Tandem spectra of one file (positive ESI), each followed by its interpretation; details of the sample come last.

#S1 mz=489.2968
95.0882 5
109.1018 7 C8H13+
148.9979 21 C2H7NaO4P+
176.9940 5
223.0337 14 C5H13NaO6P+
341.3083 19
342.3145 6
381.3040 10
471.2842 7 C23H45NaO6P+ (H2O lost)
487.3647 7
489.2961 100 C23H47NaO7P+ precursor
Call: Likely formula C23H47O7P ([M+Na]+, ion C23H47NaO7P+). Likely class: Glycerophospholipids. Retention 8.8 min.
Candidates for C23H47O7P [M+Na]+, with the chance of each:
CCCCCCCCCCCCCCCCCC(=O)OCC(O)COP(=O)(O)OCC (in silico) 0.15
CCCCCCCCCCCCCCCCCC(=O)OCC(O)COP(=O)(OC)OC (in silico) 0.03
none of these 0.82

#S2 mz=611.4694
95.0861 8 C7H11+
131.0860 10 C10H11+
133.1002 11 C10H13+
135.1181 8
145.1007 9 C11H13+
159.1176 8 C12H15+
171.1166 8 C13H15+
259.2073 18 C18H27O+
333.2450 10
335.2584 13 C21H35O3+
483.4045 10 C29H55O5+
519.4260 10
593.4583 13 C39H61O4+ (H2O lost)
611.4693 100 C39H63O5+ precursor
Call: The ion is C39H63O5+. Retention 9.2 min.

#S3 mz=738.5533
116.0712 100 C5H10NO2+
275.2015 21 C18H27O2+
306.2799 47 C20H36NO+
308.2949 43 C20H38NO+
313.2781 15 C22H35N+•
335.2600 8
349.2368 8 C21H33O4+
609.4552 32 C39H61O5+
610.4601 17 C39H62O5+•
611.4373 15 C34H61NO8+•
612.4724 11 C39H64O5+•
720.5416 17 C42H74NO8+ (H2O lost)
721.5516 8
738.5532 17 C42H76NO9+ precursor
Call: Formula only (level 4): C42H75NO9, [M+H]+. Retention 9.3 min.

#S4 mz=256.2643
83.0851 7 C6H11+
84.0812 12 C5H10N+
85.1025 3
98.0944 3
112.1121 2 C7H14N+
126.1286 3 C8H16N+
182.1906 2 C12H24N+ (C4H10O lost)
210.2268 2
224.2397 2
238.2533 19 C16H32N+ (H2O lost)
256.2637 100 C16H34NO+ precursor
Call: Likely formula C16H33NO ([M+H]+, ion C16H34NO+). Retention 9.3 min.

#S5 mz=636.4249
152.1441 12 C10H18N+
180.1384 9 C11H18NO+
183.0429 25
201.0535 9
254.1758 60 C14H24NO3+
255.1807 8
272.1862 89 C14H26NO4+
273.1906 16
313.2747 63 C19H37O3+
314.2762 16
493.3895 9 C30H53O5+
510.4165 100 C30H56NO5+
511.4196 31
515.3730 11
Call: Likely formula C32H62NO9P ([M+H]+, ion C32H63NO9P+). Likely class: Glycerophospholipids. Retention 9.4 min.

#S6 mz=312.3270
88.0759 11 C4H10NO+
242.2846 1 C16H36N+ (C4H6O lost)
310.3113 1
312.3271 100 C20H42NO+ precursor
Call: Likely formula C20H41NO ([M+H]+, ion C20H42NO+). Retention 9.4 min.
Candidates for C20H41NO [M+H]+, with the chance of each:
N-hexadecylbutanamide, CCCCCCCCCCCCCCCCNC(=O)CCC 0.15
N-hexadecyl-2-methylpropanamide, CCCCCCCCCCCCCCCCNC(=O)C(C)C 0.06
4-hexadecylmorpholine, CCCCCCCCCCCCCCCCN1CCOCC1 0.04
none of these 0.75

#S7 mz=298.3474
71.0858 4 C5H11+
85.1015 4 C6H13+
298.3474 100 C20H44N+ precursor
Call: The ion is C20H44N+. Likely class: Organonitrogen compounds. Retention 9.6 min.

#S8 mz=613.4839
109.1017 9 C8H13+
121.1009 9 C9H13+
133.1006 10 C10H13+
135.1168 11 C10H15+
147.1175 9 C11H15+
149.1326 9 C11H17+
259.2067 13 C18H27O+
261.2214 24 C18H29O+
333.2448 10 C21H33O3+
335.2591 46 C21H35O3+
336.2633 10
337.2747 12 C21H37O3+
595.4726 15 C39H63O4+ (H2O lost)
613.4842 100 C39H65O5+ precursor
Call: Likely formula C39H64O5 ([M+H]+, ion C39H65O5+). Retention 9.6 min.

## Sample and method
Source given for the study: food metagenome
Instrument: maXis
Material: brussel sprout
Method: C18 RP-UHPLC, maXis Impact QTOF, positive mode
Extract: ethanol
Treatment: raw
Data set: Qiime2 Metabolomics Plugin - Tutorial - Categorical Data
